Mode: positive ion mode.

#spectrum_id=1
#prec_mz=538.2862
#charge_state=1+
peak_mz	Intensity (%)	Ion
179.143	100.0	C12H19O+
107.086	48.4	C8H11+
209.154	19.1	C13H21O2+
81.071	18.3	C6H9+
79.055	14.0	C6H7+
177.055	13.3	C10H9O3+
121.102	13.0	C9H13+
161.133	11.6	C12H17+
191.143	10.4	C13H19O+
93.071	7.9	C7H9+
95.086	7.9	C7H11+
69.034	7.6	C4H5O+
105.070	6.7	C8H9+
85.029	6.5	C4H5O2+
END
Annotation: Ion C24H44NO12+, likely [M+NH4]+ of C24H40O12; structure open. Confidence 0.98. Energy setting: 27.5.

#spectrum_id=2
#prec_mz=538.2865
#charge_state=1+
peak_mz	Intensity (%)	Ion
179.143	100.0	C12H19O+
107.086	46.4	C8H11+
209.154	18.3	C13H21O2+
81.071	17.0	C6H9+
121.102	15.3	C9H13+
161.133	13.6	C12H17+
79.055	12.3	C6H7+
191.143	11.9	C13H19O+
177.055	11.8	C10H9O3+
93.070	8.5	C7H9+
105.070	7.6	C8H9+
95.086	7.1	C7H11+
164.071	7.1	C9H10NO2+
163.148	5.9	C12H19+
END
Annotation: Ion C24H44NO12+, likely [M+NH4]+ of C24H40O12; structure open. Confidence 0.98. Energy setting: 27.5.

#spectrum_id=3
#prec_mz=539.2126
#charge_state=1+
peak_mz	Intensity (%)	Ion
121.101	100.0	C9H13+
93.070	69.0	C7H9+
119.086	50.1	C9H11+
149.096	47.6	C10H13O+
167.107	33.4	C10H15O2+
137.060	21.4	C8H9O2+
91.055	17.8	C7H7+
69.034	15.1	C4H5O+
105.070	13.5	C8H9+
79.055	13.1	C6H7+
85.029	12.4	C4H5O2+
81.034	11.3	C5H5O+
211.060	9.8	C10H11O5+
119.049	9.0	C8H7O+
END
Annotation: Composition C26H35O12+; not identified further. Confidence 1.00. Energy setting: 27.5.

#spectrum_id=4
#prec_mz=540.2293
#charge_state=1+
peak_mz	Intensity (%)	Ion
199.097	100.0	C10H15O4+
181.086	79.1	C10H13O3+
163.076	40.2	C10H11O2+
135.081	38.5	C9H11O+
93.071	24.4	C7H9+
137.096	22.7	C9H13O+
153.091	17.9	C9H13O2+
107.086	10.1	C8H11+
95.050	9.0	C6H7O+
117.070	8.1	C9H9+
85.029	7.6	C4H5O2+
79.055	6.8	C6H7+
91.055	6.1	C7H7+
81.071	5.8	C6H9+
END
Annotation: Ion C22H38NO14+, likely [M+NH4]+ of C22H34O14; structure open. Class: Prenol lipids. Confidence 0.97. Energy setting: 27.5.

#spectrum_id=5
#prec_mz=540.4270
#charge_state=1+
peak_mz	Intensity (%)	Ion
505.389	100.0	C31H53O5+ loss of H2O + NH3
256.264	76.1	C16H34NO+
311.295	72.0	C20H39O2+
81.071	44.7	C6H9+
57.071	41.1	C4H9+
88.076	40.5
69.071	36.8	C5H9+
269.175	35.6	C15H25O4+
311.259	33.6	C19H35O3+
67.055	31.8	C5H7+
89.060	31.2
83.086	30.6	C6H11+
102.092	27.9
71.086	26.9	C5H11+
END
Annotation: Composition C31H58NO6+; not identified further. Confidence 0.92. Energy setting: 27.5.

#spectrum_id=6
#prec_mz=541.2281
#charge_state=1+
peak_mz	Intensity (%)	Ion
361.165	100.0	C20H25O6+
81.071	46.9	C6H9+
209.045	39.3	C10H9O5+
123.117	36.0	C9H15+
163.039	30.1	C9H7O3+
193.050	22.0	C10H9O4+
147.044	20.9	C9H7O2+
191.034	20.9	C10H7O4+
523.217	20.6	C26H35O11+ loss of H2O
505.207	16.3	C26H33O10+ loss of 2 H2O
91.055	15.7	C7H7+
95.086	14.9	C7H11+
119.049	14.5	C8H7O+
81.034	14.3	C5H5O+
END
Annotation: Composition C26H37O12+; not identified further. Confidence 1.00. Energy setting: 27.5.

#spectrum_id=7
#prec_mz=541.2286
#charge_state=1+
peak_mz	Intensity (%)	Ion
361.165	100.0	C20H25O6+
81.071	49.5	C6H9+
209.045	42.3	C10H9O5+
123.117	39.6	C9H15+
163.039	34.2	C9H7O3+
147.044	26.6	C9H7O2+
523.218	24.5	C26H35O11+ loss of H2O
191.034	24.0	C10H7O4+
193.050	23.1	C10H9O4+
91.055	19.8	C7H7+
119.049	17.7	C8H7O+
505.207	16.4	C26H33O10+ loss of 2 H2O
81.034	16.3	C5H5O+
95.086	15.9	C7H11+
END
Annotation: Composition C26H37O12+; not identified further. Confidence 1.00. Energy setting: 27.5.

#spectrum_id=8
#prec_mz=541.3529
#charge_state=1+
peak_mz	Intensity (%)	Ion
541.353	100.0	C33H49O6+ precursor
67.055	20.0	C5H7+
55.055	19.3	C4H7+
79.055	18.8	C6H7+
81.071	18.3	C6H9+
105.070	16.5	C8H9+
91.055	13.2	C7H7+
523.342	13.0	C33H47O5+ loss of H2O
449.307	12.6	C30H41O3+ loss of C3H8O3
93.071	11.8	C7H9+
97.102	11.0	C7H13+
131.086	10.7	C10H11+
117.070	10.6	C9H9+
107.086	10.3	C8H11+
END
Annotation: Composition C33H49O6+; not identified further. Confidence 0.94. Energy setting: 27.5.

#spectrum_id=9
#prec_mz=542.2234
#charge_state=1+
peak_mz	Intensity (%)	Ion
120.081	100.0	C8H10N+
166.086	54.9	C9H12NO2+
103.055	6.0	C8H7+
85.029	3.5
131.049	2.6
147.044	2.3
149.060	2.3
179.071	2.3
98.976	2.1
107.050	2.1
137.060	2.0
163.040	2.0
END
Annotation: Best ion formula, uncertain: C25H36NO12+. Confidence 0.63. Energy setting: 27.5.

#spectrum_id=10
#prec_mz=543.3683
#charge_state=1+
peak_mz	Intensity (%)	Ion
227.128	100.0	C12H19O4+
543.368	90.6	C33H51O6+ precursor
93.070	59.2	C7H9+
79.055	49.6	C6H7+
163.112	48.1	C11H15O+
135.117	46.9	C10H15+
95.086	43.8	C7H11+
81.071	40.5	C6H9+
107.086	37.4	C8H11+
67.055	35.5	C5H7+
145.101	27.9	C11H13+
91.055	24.7	C7H7+
121.101	21.9	C9H13+
55.055	15.9	C4H7+
END
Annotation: Composition C33H51O6+; not identified further. Confidence 0.94. Energy setting: 27.5.

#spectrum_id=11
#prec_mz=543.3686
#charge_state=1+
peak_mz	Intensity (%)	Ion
543.369	100.0	C33H51O6+ precursor
67.055	20.9	C5H7+
81.071	19.3	C6H9+
525.358	19.0	C33H49O5+ loss of H2O
79.055	17.1	C6H7+
91.055	14.8	C7H7+
105.070	13.6	C8H9+
55.055	13.4	C4H7+
93.071	13.4	C7H9+
131.086	12.7	C10H11+
95.086	11.0	C7H11+
119.086	10.9	C9H11+
143.086	9.9	C11H11+
145.101	9.8	C11H13+
END
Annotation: Composition C33H51O6+; not identified further. Confidence 0.98. Energy setting: 27.5.

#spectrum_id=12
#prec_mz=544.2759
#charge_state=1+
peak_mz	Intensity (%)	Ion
261.185	100.0	C17H25O2+
105.070	75.4	C8H9+
119.086	74.3	C9H11+
147.117	68.3	C11H15+
121.102	43.6	C9H13+
81.071	34.0	C6H9+
107.086	33.7	C8H11+
93.071	32.7	C7H9+
145.101	32.6	C11H13+
95.086	26.2	C7H11+
91.055	22.2	C7H7+
133.101	18.7	C10H13+
109.102	17.0	C8H13+
159.117	16.8	C12H15+
END
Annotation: Ion C26H42NO11+, likely [M+NH4]+ of C26H38O11; structure open. Confidence 0.98. Energy setting: 27.5.

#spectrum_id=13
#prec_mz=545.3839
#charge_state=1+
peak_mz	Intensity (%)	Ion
545.384	100.0	C33H53O6+ precursor
81.071	48.3	C6H9+
67.055	46.9	C5H7+
79.055	39.6	C6H7+
93.070	37.2	C7H9+
81.034	30.6	C5H5O+
527.373	28.0	C33H51O5+ loss of H2O
91.055	27.6	C7H7+
211.133	27.4	C12H19O3+
95.086	26.7	C7H11+
105.070	26.2	C8H9+
193.122	22.6	C12H17O2+
119.086	21.8	C9H11+
55.055	21.6	C4H7+
END
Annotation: Composition C33H53O6+; not identified further. Confidence 0.94. Energy setting: 27.5.

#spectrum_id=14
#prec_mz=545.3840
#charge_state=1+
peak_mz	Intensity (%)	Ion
545.384	100.0	C33H53O6+ precursor
67.055	43.0	C5H7+
81.071	42.9	C6H9+
79.055	42.6	C6H7+
93.071	40.2	C7H9+
91.055	36.2	C7H7+
81.034	31.4	C5H5O+
211.133	31.0	C12H19O3+
193.123	26.9	C12H17O2+
95.086	25.0	C7H11+
105.070	21.9	C8H9+
55.055	20.4	C4H7+
107.086	19.5	C8H11+
119.086	17.4	C9H11+
END
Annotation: Composition C33H53O6+; not identified further. Confidence 0.94. Energy setting: 27.5.

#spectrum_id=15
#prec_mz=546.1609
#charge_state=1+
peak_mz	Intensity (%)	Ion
146.060	100.0	C9H8NO+
174.055	89.2	C10H8NO2+
300.087	65.7	C16H14NO5+
318.097	15.5	C16H16NO6+
128.050	14.1	C9H6N+
119.049	10.7	C8H7O+
147.044	10.3	C9H7O2+
97.029	7.9	C5H5O2+
91.055	7.2	C7H7+
546.160	6.8	C26H28NO12+ precursor
121.065	6.7	C8H9O+
127.039	6.6	C6H7O3+
149.060	4.8	C9H9O2+
165.055	4.6	C9H9O3+
END
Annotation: Best ion formula, uncertain: C26H28NO12+. Confidence 0.83. Energy setting: 27.5.

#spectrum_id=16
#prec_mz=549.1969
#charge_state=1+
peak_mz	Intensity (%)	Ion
137.060	100.0	C8H9O2+
549.197	51.1	C27H33O12+ precursor
181.050	16.1	C9H9O4+
357.133	13.8	C20H21O6+
167.071	10.8	C9H11O3+
387.145	8.9	C21H23O7+
85.029	6.0	C4H5O2+
122.037	5.8
173.060	3.8
69.034	3.6
143.049	3.4
207.138	3.3
151.039	3.2
97.029	3.0
END
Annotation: Composition C27H33O12+; not identified further. Class: Lignan glycosides. Confidence 1.00. Energy setting: 27.5.

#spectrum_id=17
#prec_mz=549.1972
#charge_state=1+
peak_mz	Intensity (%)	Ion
137.060	100.0	C8H9O2+
549.197	48.3	C27H33O12+ precursor
181.050	14.6	C9H9O4+
357.134	12.3	C20H21O6+
167.071	8.2	C9H11O3+
387.144	8.0	C21H23O7+
122.037	5.7
85.029	3.7
173.060	3.7
235.097	2.9
143.049	2.4
205.086	2.4
151.039	2.3
145.065	2.1
END
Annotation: Composition C27H33O12+; not identified further. Class: Lignan glycosides. Confidence 1.00. Energy setting: 27.5.

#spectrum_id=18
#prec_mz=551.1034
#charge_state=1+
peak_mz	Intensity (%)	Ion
303.050	100.0	C15H11O7+
85.029	11.2	C4H5O2+
127.039	9.1	C6H7O3+
81.034	8.4	C5H5O+
69.034	7.2	C4H5O+
109.029	6.9	C6H5O2+
87.008	5.5	C3H3O3+
159.029	4.9	C6H7O5+
229.050	4.1	C13H9O4+
97.029	3.8	C5H5O2+
153.018	3.8	C7H5O4+
145.050	3.6	C6H9O4+
99.045	2.9	C5H7O2+
257.044	2.6
END
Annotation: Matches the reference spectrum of Quercetin 3-O-malonylglucoside. Formula C24H22O15, ion [M+H]+, structure O=C(O)CC(=O)OCC1OC(Oc2c(-c3ccc(O)c(O)c3)oc3cc(O)cc(O)c3c2=O)C(O)C(O)C1O. A positional isomer or stereoisomer could give the same spectrum. Belongs to Phenylpropanoids and polyketides / Flavonoids. Energy setting: 27.5.

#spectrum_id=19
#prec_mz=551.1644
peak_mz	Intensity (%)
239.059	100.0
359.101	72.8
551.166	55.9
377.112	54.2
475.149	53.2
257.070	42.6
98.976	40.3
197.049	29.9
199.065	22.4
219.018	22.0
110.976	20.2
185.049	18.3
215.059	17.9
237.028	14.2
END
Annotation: Unassigned. Energy setting: 27.5.

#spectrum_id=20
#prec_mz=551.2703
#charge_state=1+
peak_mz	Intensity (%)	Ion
227.164	100.0	C13H23O3+
209.154	73.6	C13H21O2+
95.050	39.8	C6H7O+
85.029	36.9	C4H5O2+
133.101	36.2	C10H13+
191.143	35.4	C13H19O+
153.091	32.8	C9H13O2+
173.133	24.6	C13H17+
147.117	23.4	C11H15+
109.065	22.2	C7H9O+
97.065	18.8	C6H9O+
105.070	14.8	C8H9+
107.086	11.9	C8H11+
99.045	11.1	C5H7O2+
END
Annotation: Composition C25H43O13+; not identified further. Confidence 1.00. Energy setting: 27.5.

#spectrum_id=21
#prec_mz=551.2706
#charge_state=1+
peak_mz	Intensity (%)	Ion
227.164	100.0	C13H23O3+
209.154	79.9	C13H21O2+
95.050	45.1	C6H7O+
133.101	38.9	C10H13+
85.029	37.3	C4H5O2+
191.143	34.1	C13H19O+
153.091	30.1	C9H13O2+
173.133	24.7	C13H17+
147.117	22.7	C11H15+
109.065	21.5	C7H9O+
97.065	19.0	C6H9O+
105.071	15.0	C8H9+
119.086	11.2	C9H11+
99.045	10.7	C5H7O2+
END
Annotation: Composition C25H43O13+; not identified further. Confidence 1.00. Energy setting: 27.5.

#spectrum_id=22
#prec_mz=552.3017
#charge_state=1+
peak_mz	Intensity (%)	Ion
175.148	100.0	C13H19+
119.086	28.2	C9H11+
133.101	23.4	C10H13+
193.159	17.3	C13H21O+
69.071	5.8	C5H9+
95.086	5.8	C7H11+
109.102	5.7	C8H13+
105.070	5.6	C8H9+
147.117	3.2
135.117	2.6
91.055	2.5
85.029	2.4
107.086	2.3
137.096	2.3
END
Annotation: Ion C25H46NO12+, likely [M+NH4]+ of C25H42O12; structure open. Class: Prenol lipids. Confidence 0.99. Energy setting: 27.5.
Chance of each structure for C25H42O12 [M+NH4]+: CC1=C(C=CC(C)OC2OC(CO)C(O)C(O)C2O)C(C)(C)CC(OC2OC(CO)C(O)C(O)C2O)C1, p=0.23; 3-hydroxy-beta-ionol 3-[glucosyl-(1->6)-glucoside], CC1=C(C=CC(C)O)C(C)(C)CC(OC2OC(COC3OC(CO)C(O)C(O)C3O)C(O)C(O)C2O)C1, p=0.06; something else, p=0.71

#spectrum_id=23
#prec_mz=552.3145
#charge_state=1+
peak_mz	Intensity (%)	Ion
86.097	100.0	C5H12N+
156.077	68.1	C6H10N3O2+
110.072	60.0	C5H8N3+
552.314	47.5	C25H42N7O7+ precursor
284.161	20.3	C13H22N3O4+
269.161	18.9
143.118	9.7	C7H15N2O+
69.071	8.9	C5H9+
114.055	8.5	C5H8NO2+
256.166	7.1	C12H22N3O3+
397.244	4.7	C19H33N4O5+
86.061	3.4
83.061	3.3
171.077	3.2
END
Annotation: Ion C25H42N7O7+, likely [M+H]+ of C25H41N7O7; structure open. Class: Polypeptides. Confidence 0.98. Energy setting: 27.5.

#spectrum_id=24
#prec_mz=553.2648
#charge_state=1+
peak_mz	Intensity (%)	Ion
251.128	100.0	C14H19O4+
145.101	84.3	C11H13+
187.112	70.4	C13H15O+
209.117	69.6	C12H17O3+
95.050	67.2	C6H7O+
233.117	66.8	C14H17O3+
215.107	57.0	C14H15O2+
205.123	55.7	C13H17O2+
125.060	55.3	C7H9O2+
81.071	54.4	C6H9+
173.096	53.9	C12H13O+
105.070	52.9	C8H9+
109.065	47.0	C7H9O+
137.060	46.1	C8H9O2+
END
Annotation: Composition C28H41O11+; not identified further. Confidence 0.90. Energy setting: 27.5.

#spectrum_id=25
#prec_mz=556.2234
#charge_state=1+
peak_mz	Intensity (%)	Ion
197.081	100.0	C10H13O4+
215.092	75.5	C10H15O5+
179.070	46.9	C10H11O3+
161.060	25.7	C10H9O2+
149.060	20.3	C9H9O2+
137.060	19.2	C8H9O2+
133.065	18.4	C9H9O+
105.070	17.8	C8H9+
81.071	14.4	C6H9+
85.029	13.1	C4H5O2+
151.075	10.9	C9H11O2+
79.055	10.5	C6H7+
153.091	9.5	C9H13O2+
109.065	8.9	C7H9O+
END
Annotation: Ion C22H38NO15+, likely [M+NH4]+ of C22H34O15; structure open. Class: Prenol lipids. Confidence 0.97. Energy setting: 27.5.

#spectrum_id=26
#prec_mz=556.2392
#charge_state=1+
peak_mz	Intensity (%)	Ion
137.060	100.0	C8H9O2+
341.138	45.1
187.076	41.5	C12H11O2+
189.091	37.9	C12H13O2+
175.076	35.4	C11H11O2+
311.128	20.4
157.065	18.7	C11H9O+
323.128	18.6
131.049	15.4	C9H7O+
129.070	15.2	C10H9+
217.086	11.2	C13H13O3+
291.102	10.6	C19H15O3+
163.075	9.1	C10H11O2+
153.055	8.1	C8H9O3+
END
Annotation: Level 2: C26H34O12 | [M+NH4]+ | COc1cc(C(O)C2COC(c3ccc(OC4OC(CO)C(O)C(O)C4O)c(OC)c3)C2CO)ccc1O Regioisomers cannot be ruled out by MS2. Belongs to Lignan glycosides. Energy setting: 27.5.

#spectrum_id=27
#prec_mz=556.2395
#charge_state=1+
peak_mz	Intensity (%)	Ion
137.060	100.0	C8H9O2+
341.139	35.8
189.091	34.9	C12H13O2+
187.076	33.7	C12H11O2+
175.076	29.4	C11H11O2+
131.049	22.3	C9H7O+
311.128	19.2
323.128	17.7
129.070	16.9	C10H9+
157.065	15.5	C11H9O+
163.076	14.9	C10H11O2+
161.060	11.5	C10H9O2+
291.102	10.3	C19H15O3+
217.086	10.1	C13H13O3+
END
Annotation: [M+NH4]+ of C26H34O12; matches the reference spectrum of COc1cc(C(O)C2COC(c3ccc(OC4OC(CO)C(O)C(O)C4O)c(OC)c3)C2CO)ccc1O. Regioisomers cannot be ruled out by MS2. Energy setting: 27.5.

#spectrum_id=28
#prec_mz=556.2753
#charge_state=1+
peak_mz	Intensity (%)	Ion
137.060	100.0	C8H9O2+
151.075	96.6	C9H11O2+
341.175	57.6
177.091	27.7	C11H13O2+
133.065	22.6	C9H9O+
309.148	16.7
163.076	12.7	C10H11O2+
147.081	10.9	C10H11O+
165.091	9.7	C10H13O2+
166.087	8.9	C9H12NO2+
359.185	8.7	C21H27O5+
326.152	8.3
203.107	7.8	C13H15O2+
492.177	7.5
END
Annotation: Ion C27H42NO11+, likely [M+NH4]+ of C27H38O11; structure open. Class: Lignan glycosides. Confidence 0.99. Energy setting: 27.5.

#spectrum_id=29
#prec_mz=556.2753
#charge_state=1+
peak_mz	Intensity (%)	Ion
137.060	100.0	C8H9O2+
151.075	89.2	C9H11O2+
341.175	51.4
177.091	26.2	C11H13O2+
133.065	19.7	C9H9O+
309.148	14.9
163.075	13.7	C10H11O2+
147.080	11.1	C10H11O+
165.091	8.2	C10H13O2+
203.107	7.7	C13H15O2+
359.186	7.2	C21H27O5+
326.151	5.7
121.065	5.5	C8H9O+
131.049	5.5	C9H7O+
END
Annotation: Ion C27H42NO11+, likely [M+NH4]+ of C27H38O11; structure open. Class: Lignan glycosides. Confidence 1.00. Energy setting: 27.5.

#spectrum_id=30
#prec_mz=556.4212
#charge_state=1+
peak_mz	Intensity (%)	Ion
313.274	100.0	C19H37O3+
521.385	82.0	C31H53O6+ loss of H2O + NH3
283.154	69.9	C15H23O5+
227.128	67.7	C12H19O4+
163.112	50.7	C11H15O+
95.086	35.0	C7H11+
135.117	35.0	C10H15+
57.071	26.8	C4H9+
93.071	24.5	C7H9+
145.101	20.1	C11H13+
81.071	19.7	C6H9+
71.086	19.4	C5H11+
67.055	15.8	C5H7+
107.086	15.4	C8H11+
END
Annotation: Ion C31H58NO7+, likely [M+NH4]+ of C31H54O7; structure open. Class: Glycerolipids. Confidence 0.98. Energy setting: 27.5.

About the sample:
Organism listed for the study: Forsythia viridissima
Acquired on: Q Exactive
Study: Reference metabolome of Forsythia viridissima, several tissues, redundant spectra removed
